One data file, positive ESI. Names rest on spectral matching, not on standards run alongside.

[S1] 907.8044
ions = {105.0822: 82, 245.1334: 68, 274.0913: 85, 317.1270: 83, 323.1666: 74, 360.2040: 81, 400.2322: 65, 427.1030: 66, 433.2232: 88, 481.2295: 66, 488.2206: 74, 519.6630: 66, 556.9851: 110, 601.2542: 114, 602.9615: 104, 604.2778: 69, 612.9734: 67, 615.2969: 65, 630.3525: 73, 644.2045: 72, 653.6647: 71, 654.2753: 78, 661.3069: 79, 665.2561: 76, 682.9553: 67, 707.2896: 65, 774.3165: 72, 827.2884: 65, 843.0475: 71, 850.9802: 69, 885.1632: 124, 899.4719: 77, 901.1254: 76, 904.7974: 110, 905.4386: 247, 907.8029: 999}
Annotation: No annotation. Retention 175 s.

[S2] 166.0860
ions = {77.0392: (99, "C6H5+ (C3H7NO2 lost)"), 79.0536: (14, "C6H7+ (C3H5NO2 lost)"), 91.0543: (216, "C7H7+ (C2H5NO2 lost)"), 92.0582: 24, 93.0699: (28, "C7H9+ (C2H3NO2 lost)"), 102.0463: 63, 103.0542: (999, "C8H7+ (CH5NO2 lost)"), 104.0576: 127, 117.0554: 11, 118.0651: (57, "C8H8N+ (CH4O2 lost)"), 119.0716: 41, 120.0807: (314, "C8H10N+ (CH2O2 lost)"), 121.0842: 31}
Annotation: [M+H]+ of C9H11NO2. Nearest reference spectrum Phenylalanine, c1(CC(N)C(=O)O)ccccc1; the fit is partial, so an isomer is as likely. Compound class: Organic acids and derivatives / Carboxylic acids and derivatives. Retention 38 s.

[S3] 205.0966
ions = {89.0375: (45, "C7H5+"), 90.0458: 43, 91.0543: (384, "C7H7+"), 94.0632: 24, 103.0541: (151, "C8H7+"), 105.0685: 54, 115.0548: (667, "C9H7+ (C2H6N2O2 lost)"), 116.0576: 99, 117.0577: (626, "C8H7N+•"), 118.0653: (897, "C8H8N+ (C3H5NO2 lost)"), 119.0685: 48, 127.0533: (65, "C10H7+ (CH6N2O2 lost)"), 128.0490: (45, "C9H6N+ (C2H7NO2 lost)"), 130.0640: (486, "C9H8N+ indolylmethyl (quinolinium)"), 131.0682: 42, 132.0806: (180, "C9H10N+ (C2H3NO2 lost)"), 133.0502: 22, 133.0804: 39, 140.0475: 23, 141.0527: 60, 142.0647: (320, "C10H8N+ (CH5NO2 lost)"), 143.0728: (999, "C10H9N+•"), 144.0789: 227, 145.0631: 40, 146.0591: (147, "C9H8NO+ (C2H5NO lost)"), 147.0626: 58, 155.0636: 33, 158.0855: 22, 159.0895: 30, 160.0929: 23, 170.0576: 86}
Annotation: [M+H]+, C11H12N2O2, c12ccccc1[nH]cc2CC(N)C(=O)O, Tryptophan [level 2]. Belongs to Indoles and derivatives. Retention 47 s.

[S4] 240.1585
ions = {77.0380: (41, "C6H5+ phenyl"), 79.0555: 28, 80.0500: (20, "C5H6N+"), 84.0438: 23, 84.0812: 52, 91.0544: (344, "C7H7+ benzyl/tropylium"), 92.0562: 58, 93.0698: (109, "C7H9+"), 94.0667: 22, 103.0536: (244, "C8H7+"), 104.0548: 26, 105.0580: 55, 106.0660: 23, 107.0487: (42, "C7H7O+"), 108.0523: 19, 110.0715: 21, 117.0570: 73, 118.0650: (78, "C8H8N+"), 119.0485: (84, "C8H7O+"), 119.0704: 69, 120.0508: 17, 120.0807: (304, "C8H10N+"), 121.0643: (835, "C8H9O+"), 122.0673: 71, 130.0646: (684, "C9H8N+"), 131.0488: (101, "C9H7O+"), 131.0704: 75, 132.0512: 23, 133.0515: 627, 134.0563: 55, 135.0665: 61, 136.0732: 52, 146.0596: 71, 147.0685: 64, 148.0751: 999, 149.0793: 144}
Annotation: Neutral formula C13H21NO3 ([M+H]+); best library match Salbutamol, SMILES CC(C)(C)NCC(O)c1ccc(O)c(CO)c1. Belongs to Benzene and substituted derivatives. Retention 41 s.

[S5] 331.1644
ions = {84.0807: 15, 103.0535: (52, "C8H7+"), 107.0497: 31, 120.0807: (999, "C8H10N+"), 120.1208: 15, 121.0837: 102, 129.1003: 23, 131.0497: (45, "C9H7O+"), 149.0600: (49, "C9H9O2+"), 166.0859: (367, "C9H12NO2+"), 167.0904: 49, 215.1390: 11, 225.1215: 20, 295.1327: 12}
Annotation: The ion is C18H23N2O4+. Class: Carboxylic acids and derivatives. (p = 1.00). Retention 39 s.
Chance of each structure for C9H11NO2 [2M+H]+: 30% Phenylalanine, NC(Cc1ccccc1)C(=O)O; 70% something else

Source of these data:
Organism: Homo sapiens
Acquired on: maXis
Sample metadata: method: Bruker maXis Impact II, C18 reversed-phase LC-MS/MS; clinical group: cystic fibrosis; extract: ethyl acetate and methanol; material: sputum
Title: Longitudinal CF Sputum Samples
